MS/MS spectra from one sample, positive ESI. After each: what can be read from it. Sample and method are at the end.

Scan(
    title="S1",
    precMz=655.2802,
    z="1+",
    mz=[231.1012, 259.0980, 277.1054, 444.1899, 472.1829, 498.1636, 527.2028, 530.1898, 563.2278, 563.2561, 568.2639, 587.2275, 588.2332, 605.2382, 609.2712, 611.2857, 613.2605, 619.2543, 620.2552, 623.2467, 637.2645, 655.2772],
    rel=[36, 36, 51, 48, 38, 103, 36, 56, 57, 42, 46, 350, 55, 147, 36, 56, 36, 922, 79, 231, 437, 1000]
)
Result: Not annotated. Retention time: 234 s.

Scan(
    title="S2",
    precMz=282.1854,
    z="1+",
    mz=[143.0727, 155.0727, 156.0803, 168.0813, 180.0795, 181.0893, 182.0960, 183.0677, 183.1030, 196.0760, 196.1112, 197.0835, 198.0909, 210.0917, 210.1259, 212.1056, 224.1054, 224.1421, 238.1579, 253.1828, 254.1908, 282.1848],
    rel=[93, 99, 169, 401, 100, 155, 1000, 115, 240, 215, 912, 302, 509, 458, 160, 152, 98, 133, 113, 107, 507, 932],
    label=["", "", "C11H10N+", "C12H10N+", "C13H10N+", "C13H11N+•", "C13H12N+", "C12H9NO+•", "C13H13N+•", "C13H10NO+ (C6H14 lost)", "C14H14N+ (C5H10O lost)", "C13H11NO+•", "C13H12NO+ (C6H12 lost)", "C14H12NO+ (C5H12 lost)", "C15H16N+ (C4H8O lost)", "C14H14NO+ (C5H10 lost)", "C15H14NO+ (C4H10 lost)", "C16H18N+ (C3H6O lost)", "C17H20N+ (C2H4O lost)", "C18H23N+•", "C18H24N+ (CO lost)", "precursor"]
)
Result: C19H24NO+; most likely C19H23NO as [M+H]+. No structure assigned. Retention time: 160 s.

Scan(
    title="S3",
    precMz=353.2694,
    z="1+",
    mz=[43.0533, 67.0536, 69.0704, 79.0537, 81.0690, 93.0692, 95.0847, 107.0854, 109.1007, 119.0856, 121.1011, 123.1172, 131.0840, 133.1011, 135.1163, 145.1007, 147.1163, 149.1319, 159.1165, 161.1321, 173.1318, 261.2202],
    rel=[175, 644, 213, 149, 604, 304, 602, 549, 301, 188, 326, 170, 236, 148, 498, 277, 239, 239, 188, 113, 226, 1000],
    label=["C3H7+", "C5H7+", "C5H9+", "C6H7+", "C6H9+", "C7H9+", "C7H11+", "C8H11+", "C8H13+", "C9H11+", "C9H13+", "C9H15+", "C10H11+", "C10H13+", "C10H15+", "C11H13+", "C11H15+", "C11H17+", "C12H15+", "C12H17+", "C13H17+", "C18H29O+ (C3H8O3 lost)"]
)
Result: Composition C21H37O4+; not identified further. Retention time: 146 s.

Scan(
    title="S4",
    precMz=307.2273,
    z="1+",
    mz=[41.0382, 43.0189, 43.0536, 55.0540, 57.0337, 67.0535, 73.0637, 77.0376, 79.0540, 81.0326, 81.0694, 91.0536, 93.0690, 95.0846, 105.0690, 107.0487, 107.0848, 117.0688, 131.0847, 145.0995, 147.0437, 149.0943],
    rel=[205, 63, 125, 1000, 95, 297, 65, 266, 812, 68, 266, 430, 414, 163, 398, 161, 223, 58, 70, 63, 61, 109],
    label=["C3H5+", "C2H3O+", "C3H7+", "C4H7+", "C3H5O+", "C5H7+", "C4H9O+", "C6H5+", "C6H7+", "C5H5O+", "C6H9+", "C7H7+", "C7H9+", "C7H11+", "C8H9+", "C7H7O+", "C8H11+", "C9H9+", "C10H11+", "", "C9H7O2+", ""]
)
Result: Composition C19H31O3+; not identified further. Retention time: 236 s.

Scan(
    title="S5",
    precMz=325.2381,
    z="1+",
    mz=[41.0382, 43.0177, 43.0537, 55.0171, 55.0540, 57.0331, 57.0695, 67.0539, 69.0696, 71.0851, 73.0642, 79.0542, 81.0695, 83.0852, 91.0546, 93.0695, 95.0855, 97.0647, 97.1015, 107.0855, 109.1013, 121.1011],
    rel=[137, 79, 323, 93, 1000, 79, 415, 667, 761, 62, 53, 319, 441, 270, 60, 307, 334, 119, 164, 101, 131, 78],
    label=["", "", "C3H7+", "", "C4H7+", "", "C4H9+", "C5H7+", "C5H9+", "C5H11+", "C4H9O+", "C6H7+", "C6H9+", "C6H11+", "C7H7+", "C7H9+", "C7H11+", "C6H9O+", "C7H13+", "C8H11+", "C8H13+", "C9H13+"]
)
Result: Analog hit: Prostaglandin H1 | CCCCCC(O)C=CC1C2CC(OO2)C1CCCCCCC(=O)O | [M+H-H2O]+ | delta -12.0000 | -C. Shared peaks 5, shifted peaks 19. That gives C19H33O4+. The scaffold is a hypothesis. Retention time: 226 s.

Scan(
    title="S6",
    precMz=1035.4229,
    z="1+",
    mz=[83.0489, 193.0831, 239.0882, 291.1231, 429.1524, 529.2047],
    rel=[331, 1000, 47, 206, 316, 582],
    label=["C5H7O+", "C9H14NaO3+", "C10H16NaO5+", "C16H19O5+", "", ""]
)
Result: Composition C52H68NaO20+; not identified further. Retention time: 199 s.

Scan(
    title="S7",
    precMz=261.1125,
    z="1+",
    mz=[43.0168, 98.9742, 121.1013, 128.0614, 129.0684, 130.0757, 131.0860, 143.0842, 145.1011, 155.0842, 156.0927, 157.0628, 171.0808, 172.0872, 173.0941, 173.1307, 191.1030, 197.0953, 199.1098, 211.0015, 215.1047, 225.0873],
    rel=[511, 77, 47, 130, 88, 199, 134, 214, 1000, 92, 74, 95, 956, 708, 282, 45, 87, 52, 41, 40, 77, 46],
    label=["C2H3O+", "", "C9H13+", "C10H8+•", "C10H9+", "", "C10H11+", "C11H11+", "C11H13+", "C12H11+", "", "", "C12H11O+ (C3H6O3 lost)", "C12H12O+•", "", "C13H17+ (C2O4 lost)", "", "C14H13O+ (CH2O2 + H2O lost)", "C14H15O+ (CH2O3 lost)", "", "C14H15O2+ (CH2O2 lost)", ""]
)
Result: Composition C15H17O4+; not identified further. Possibly formed in the source. Retention time: 156 s.

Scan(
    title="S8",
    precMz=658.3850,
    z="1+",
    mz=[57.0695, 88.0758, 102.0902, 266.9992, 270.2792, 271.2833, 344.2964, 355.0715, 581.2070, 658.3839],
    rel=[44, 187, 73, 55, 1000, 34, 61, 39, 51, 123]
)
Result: Not annotated. Retention time: 199 s.

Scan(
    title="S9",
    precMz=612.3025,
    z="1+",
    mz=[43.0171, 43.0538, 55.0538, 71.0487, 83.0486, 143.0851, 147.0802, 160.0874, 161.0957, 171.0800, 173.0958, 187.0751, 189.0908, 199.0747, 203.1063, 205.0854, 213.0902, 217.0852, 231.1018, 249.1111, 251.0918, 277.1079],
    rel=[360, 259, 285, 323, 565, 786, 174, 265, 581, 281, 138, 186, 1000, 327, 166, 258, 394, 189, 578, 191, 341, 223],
    label=["C2H3O+", "C3H7+", "C4H7+", "C4H7O+", "C5H7O+", "C11H11+", "C10H11O+", "C11H12O+•", "C11H13O+", "C12H11O+", "C12H13O+", "C12H11O2+", "C12H13O2+", "C13H11O2+", "C13H15O2+", "C12H13O3+", "C14H13O2+", "C13H13O3+", "C14H15O3+", "C14H17O4+", "C13H15O5+", "C15H17O5+"]
)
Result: C30H46NO12+; most likely C30H42O12 as [M+NH4]+. No structure assigned. Retention time: 179 s.
Chance of each structure for C30H42O12 [M+NH4]+: CC=C(C)C(=O)OC1C(C)=C2C(C1OC(=O)CCC)C(C)(OC(C)=O)CC(OC(=O)CCC)C1(O)C2OC(=O)C1(C)O, p=43%; something else, p=57%

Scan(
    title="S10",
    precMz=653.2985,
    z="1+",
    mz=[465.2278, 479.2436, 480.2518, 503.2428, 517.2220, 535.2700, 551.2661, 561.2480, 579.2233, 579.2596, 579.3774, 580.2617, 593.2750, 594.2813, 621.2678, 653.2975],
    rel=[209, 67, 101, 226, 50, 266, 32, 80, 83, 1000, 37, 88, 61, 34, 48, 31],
    label=["", "", "C32H34NO3+", "", "", "", "", "C34H33N4O4+ (C3H8O3 lost)", "C33H31N4O6+ (C4H10O lost)", "C34H35N4O5+ (C3H6O2 lost)", "", "", "C35H37N4O5+ (C2H4O2 lost)", "", "C36H37N4O6+ (CH4O lost)", "precursor"]
)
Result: C37H41N4O7+; most likely C37H40N4O7 as [M+H]+. No structure assigned. Retention time: 260 s.
Chance of each structure for C37H40N4O7 [M+H]+: C=Cc1c(C)c2cc3nc(c4c5nc(cc6[nH]c(cc1[nH]2)c(C)c6CC)C(C)=C5C(=O)OC4(OC)C(=O)OC)C(CCC(=O)OC)C3C, p=15%; C=Cc1c2[nH]c(c1C)C=C1N=C(C(=C(O)C(=O)OC)C3=NC(=CC4=NC(=C2)C(C)=C4CC)C(C)=C3C(=O)OC)C(CCC(=O)OC)C1C, p=15%; CCC1=C(C=O)c2cc3[nH]c(cc4nc(c5c6[nH]c(cc1n2)c(C)c6C(=O)C5(OC)C(=O)OC)C(CCC(=O)OC)C4C)c(C)c3CC (in silico), p=3%; something else, p=67%

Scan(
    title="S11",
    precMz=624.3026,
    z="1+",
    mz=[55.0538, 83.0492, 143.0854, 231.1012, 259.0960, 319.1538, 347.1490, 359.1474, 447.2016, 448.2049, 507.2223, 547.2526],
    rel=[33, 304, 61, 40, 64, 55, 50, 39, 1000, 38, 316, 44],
    label=["", "C5H7O+", "C11H11+", "", "C15H15O4+", "C18H23O5+", "C19H23O6+", "", "C24H31O8+", "", "C26H35O10+", "C29H39O10+ (C2H7NO2 lost)"]
)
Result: C31H46NO12+; most likely C31H42O12 as [M+NH4]+. No structure assigned. Retention time: 186 s.
Chance of each structure for C31H42O12 [M+NH4]+: CC=C(C)C(=O)OC1C(C)=C2C(C1OC(=O)C(C)=CC)C(C)(OC(C)=O)CC(OC(=O)CCC)C1(O)C2OC(=O)C1(C)O, p=19%; CC=C(C)C(=O)OC1C(C)=C2C(C1OC(=O)C=C(C)C)C(C)(OC(C)=O)CC(OC(=O)CCC)C1(O)C2OC(=O)C1(C)O (in silico), p=6%; something else, p=75%

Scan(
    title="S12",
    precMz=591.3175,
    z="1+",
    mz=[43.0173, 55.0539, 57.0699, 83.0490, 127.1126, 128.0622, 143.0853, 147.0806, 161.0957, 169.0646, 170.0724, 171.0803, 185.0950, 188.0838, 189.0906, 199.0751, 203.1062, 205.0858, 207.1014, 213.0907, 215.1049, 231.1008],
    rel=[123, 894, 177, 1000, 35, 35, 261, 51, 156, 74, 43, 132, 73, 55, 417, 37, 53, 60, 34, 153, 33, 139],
    label=["C2H3O+", "C4H7+", "C4H9+", "C5H7O+", "", "", "C11H11+", "C10H11O+", "C11H13O+", "C12H9O+", "", "C12H11O+", "C13H13O+", "", "C12H13O2+", "", "C13H15O2+", "C12H13O3+", "", "C14H13O2+", "", "C14H15O3+"]
)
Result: Composition C32H47O10+; not identified further. Retention time: 254 s.

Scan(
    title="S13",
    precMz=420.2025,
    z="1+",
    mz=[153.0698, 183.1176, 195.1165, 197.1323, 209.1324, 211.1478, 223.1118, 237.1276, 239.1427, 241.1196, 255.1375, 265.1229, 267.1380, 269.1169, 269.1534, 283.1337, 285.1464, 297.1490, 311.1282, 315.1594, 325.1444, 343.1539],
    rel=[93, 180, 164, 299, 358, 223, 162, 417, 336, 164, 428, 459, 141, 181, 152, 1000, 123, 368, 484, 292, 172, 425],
    label=["C12H9+", "C14H15+", "C15H15+", "C15H17+", "C16H17+", "C16H19+", "C16H15O+", "C17H17O+", "C17H19O+", "", "C17H19O2+", "", "C18H19O2+", "C17H17O3+", "C18H21O2+", "C18H19O3+", "C18H21O3+", "C19H21O3+", "C19H19O4+", "C19H23O4+", "C20H21O4+ (C2H9NO3 lost)", "C20H23O5+ (C2H7NO2 lost)"]
)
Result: C22H30NO7+; most likely C22H26O7 as [M+NH4]+. No structure assigned. Retention time: 139 s.
Chance of each structure for C22H26O7 [M+NH4]+: C=C1CC23CC1CCC2C12OC(=O)C(C)(C4OC4C1OC(C)=O)C2C3C(=O)OC, p=7%; C=CC1(C)CCC2C(C)(COC(C)=O)C3C=C4C=C(OC)OC(=O)C1C42OC3=O, p=7%; something else, p=86%

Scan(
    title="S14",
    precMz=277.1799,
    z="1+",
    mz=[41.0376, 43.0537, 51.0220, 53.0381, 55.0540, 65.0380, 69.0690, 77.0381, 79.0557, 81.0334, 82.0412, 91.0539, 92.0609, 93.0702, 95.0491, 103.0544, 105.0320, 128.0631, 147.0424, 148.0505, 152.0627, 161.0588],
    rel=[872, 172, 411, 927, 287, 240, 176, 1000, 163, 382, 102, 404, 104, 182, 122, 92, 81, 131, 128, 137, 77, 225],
    label=["C3H5+", "C3H7+", "C4H3+", "C4H5+", "C4H7+", "C5H5+", "C5H9+", "C6H5+", "", "C5H5O+", "", "C7H7+", "C7H8+•", "C7H9+", "C6H7O+", "C8H7+", "", "", "C9H7O2+", "C9H8O2+•", "", "C10H9O2+"]
)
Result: C17H25O3+; most likely C17H24O3 as [M+H]+. No structure assigned. Retention time: 170 s.

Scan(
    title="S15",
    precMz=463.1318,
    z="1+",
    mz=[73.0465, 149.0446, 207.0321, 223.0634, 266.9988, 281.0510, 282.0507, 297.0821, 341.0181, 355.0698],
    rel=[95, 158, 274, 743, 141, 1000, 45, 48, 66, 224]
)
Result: Not annotated. Retention time: 266 s.

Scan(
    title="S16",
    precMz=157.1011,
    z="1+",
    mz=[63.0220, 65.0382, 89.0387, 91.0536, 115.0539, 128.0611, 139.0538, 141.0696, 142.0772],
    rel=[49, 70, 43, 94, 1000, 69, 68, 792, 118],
    label=["C5H3+ (C7H10 lost)", "C5H5+ (C7H8 lost)", "C7H5+ (C5H8 lost)", "C7H7+ (C5H6 lost)", "C9H7+ (C3H6 lost)", "", "", "C11H9+ (CH4 lost)", "C11H10+•"]
)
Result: Composition C12H13+; not identified further. Possibly formed in the source. Retention time: 168 s.

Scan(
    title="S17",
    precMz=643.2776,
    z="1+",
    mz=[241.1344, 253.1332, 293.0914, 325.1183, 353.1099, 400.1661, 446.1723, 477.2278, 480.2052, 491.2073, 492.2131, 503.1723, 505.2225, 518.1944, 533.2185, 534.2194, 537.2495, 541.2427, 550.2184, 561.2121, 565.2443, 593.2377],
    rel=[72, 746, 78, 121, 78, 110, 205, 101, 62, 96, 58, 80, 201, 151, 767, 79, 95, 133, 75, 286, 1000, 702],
    label=["C15H17N2O+", "C16H17N2O+", "C17H13N2O3+", "C18H17N2O4+", "", "", "", "", "C33H26N3O+", "", "", "", "", "", "", "", "", "C31H33N4O5+", "", "C33H29N4O5+ (C2H10O3 lost)", "C33H33N4O5+ (C2H6O3 lost)", "C34H33N4O6+ (CH6O2 lost)"]
)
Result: C35H39N4O8+; most likely C35H38N4O8 as [M+H]+. No structure assigned. Retention time: 148 s.

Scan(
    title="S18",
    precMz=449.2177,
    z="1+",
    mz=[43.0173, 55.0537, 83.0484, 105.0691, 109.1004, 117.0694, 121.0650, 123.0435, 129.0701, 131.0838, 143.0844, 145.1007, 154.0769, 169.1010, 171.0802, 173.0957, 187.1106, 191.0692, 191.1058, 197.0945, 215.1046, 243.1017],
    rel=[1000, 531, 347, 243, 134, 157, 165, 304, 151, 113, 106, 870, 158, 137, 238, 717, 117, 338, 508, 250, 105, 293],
    label=["C2H3O+", "C4H7+", "C5H7O+", "C8H9+", "C8H13+", "C9H9+", "C8H9O+", "C7H7O2+", "C10H9+", "", "C11H11+", "C11H13+", "C12H10+•", "C13H13+", "C12H11O+", "C12H13O+", "C13H15O+", "C11H11O3+", "C12H15O2+", "C14H13O+", "C14H15O2+", "C15H15O3+"]
)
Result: C24H33O8+; most likely C24H32O8 as [M+H]+. No structure assigned. Retention time: 156 s.

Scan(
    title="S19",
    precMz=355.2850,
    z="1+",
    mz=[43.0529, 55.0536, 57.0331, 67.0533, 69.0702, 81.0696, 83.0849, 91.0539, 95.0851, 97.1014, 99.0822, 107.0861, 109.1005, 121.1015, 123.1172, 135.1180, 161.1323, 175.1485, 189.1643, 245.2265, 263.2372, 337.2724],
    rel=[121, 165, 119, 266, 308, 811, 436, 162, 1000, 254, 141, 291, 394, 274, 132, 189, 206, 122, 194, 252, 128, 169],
    label=["C3H7+", "C4H7+", "C3H5O+", "C5H7+", "C5H9+", "C6H9+", "C6H11+", "C7H7+", "C7H11+", "C7H13+", "", "C8H11+", "C8H13+", "C9H13+", "C9H15+", "", "C12H17+", "C13H19+", "C14H21+", "C18H29+", "C18H31O+ (C3H8O3 lost)", "C21H37O3+ (H2O lost)"]
)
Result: Composition C21H39O4+; not identified further. Retention time: 128 s.

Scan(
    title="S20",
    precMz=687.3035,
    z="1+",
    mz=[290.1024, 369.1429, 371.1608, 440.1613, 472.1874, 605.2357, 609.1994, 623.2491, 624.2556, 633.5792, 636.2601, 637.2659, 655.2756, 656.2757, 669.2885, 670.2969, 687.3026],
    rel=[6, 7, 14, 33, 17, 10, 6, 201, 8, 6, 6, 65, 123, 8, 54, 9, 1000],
    label=["", "", "", "C26H22N3O4+", "C27H26N3O5+", "C35H33N4O6+ (C2H10O3 lost)", "", "C35H35N4O7+ (C2H8O2 lost)", "", "", "", "C36H37N4O7+ (CH6O2 lost)", "C36H39N4O8+ (CH4O lost)", "", "C37H41N4O8+ (H2O lost)", "", "precursor"]
)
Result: C37H43N4O9+; most likely C37H42N4O9 as [M+H]+. No structure assigned. Retention time: 196 s.

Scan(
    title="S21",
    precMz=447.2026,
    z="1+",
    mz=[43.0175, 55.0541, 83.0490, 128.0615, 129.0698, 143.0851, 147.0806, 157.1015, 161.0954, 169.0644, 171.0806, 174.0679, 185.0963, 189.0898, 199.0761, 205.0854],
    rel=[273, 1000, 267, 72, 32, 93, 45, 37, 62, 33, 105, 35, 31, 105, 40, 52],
    label=["C2H3O+", "C4H7+", "C5H7O+", "", "", "C11H11+", "C10H11O+", "", "C11H13O+", "", "C12H11O+", "", "", "C12H13O2+", "", "C12H13O3+"]
)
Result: C24H31O8+; most likely C24H30O8 as [M+H]+. No structure assigned. Retention time: 188 s.

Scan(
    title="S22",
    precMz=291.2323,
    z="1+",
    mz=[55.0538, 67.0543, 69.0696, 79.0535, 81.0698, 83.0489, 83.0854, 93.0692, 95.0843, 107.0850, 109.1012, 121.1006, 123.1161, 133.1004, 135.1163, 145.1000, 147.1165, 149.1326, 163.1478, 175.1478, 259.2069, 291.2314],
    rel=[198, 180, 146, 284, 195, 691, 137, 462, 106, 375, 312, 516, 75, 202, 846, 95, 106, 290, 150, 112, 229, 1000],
    label=["C4H7+", "C5H7+", "C5H9+", "C6H7+", "C6H9+", "C5H7O+", "C6H11+", "C7H9+", "C7H11+", "C8H11+", "C8H13+", "C9H13+", "C9H15+", "C10H13+", "C10H15+", "C11H13+", "C11H15+", "C11H17+", "C12H19+", "C13H19+", "", "precursor"]
)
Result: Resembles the [M+H]+ spectrum of FA 18:4 ethyl ester (m/z 305.2475); the precursor differs by -CH2. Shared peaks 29, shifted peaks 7. So [M+H]+ of C19H30O2. Most simply one CH2 fewer (demethylated form or lower homolog), position undetermined. The link is tentative. Retention time: 220 s.

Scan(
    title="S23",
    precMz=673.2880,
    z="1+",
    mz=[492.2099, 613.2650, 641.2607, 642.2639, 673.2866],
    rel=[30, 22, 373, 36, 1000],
    label=["C27H30N3O6+", "C34H37N4O7+ (C2H4O2 lost)", "C35H37N4O8+ (CH4O lost)", "", "precursor"]
)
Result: C36H41N4O9+; most likely C36H40N4O9 as [M+H]+. No structure assigned. Retention time: 196 s.

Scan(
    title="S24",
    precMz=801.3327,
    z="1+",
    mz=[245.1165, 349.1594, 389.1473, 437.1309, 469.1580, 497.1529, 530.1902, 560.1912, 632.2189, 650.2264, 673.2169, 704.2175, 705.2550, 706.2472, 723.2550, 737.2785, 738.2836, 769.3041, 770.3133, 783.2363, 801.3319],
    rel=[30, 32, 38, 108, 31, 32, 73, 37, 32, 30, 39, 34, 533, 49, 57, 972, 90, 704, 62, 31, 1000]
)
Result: Not annotated. Retention time: 173 s.

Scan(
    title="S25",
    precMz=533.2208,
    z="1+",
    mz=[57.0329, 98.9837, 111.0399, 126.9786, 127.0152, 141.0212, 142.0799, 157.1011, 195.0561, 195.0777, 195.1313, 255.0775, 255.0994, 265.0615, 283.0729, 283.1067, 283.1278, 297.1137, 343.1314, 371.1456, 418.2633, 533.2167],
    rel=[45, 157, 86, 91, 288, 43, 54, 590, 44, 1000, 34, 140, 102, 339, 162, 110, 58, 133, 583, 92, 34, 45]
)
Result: Unassigned. Retention time: 165 s.

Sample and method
Source: Thapsia garganica
Preparation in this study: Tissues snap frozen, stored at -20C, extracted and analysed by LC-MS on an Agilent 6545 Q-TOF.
Study: Thapsia Chemical Defense
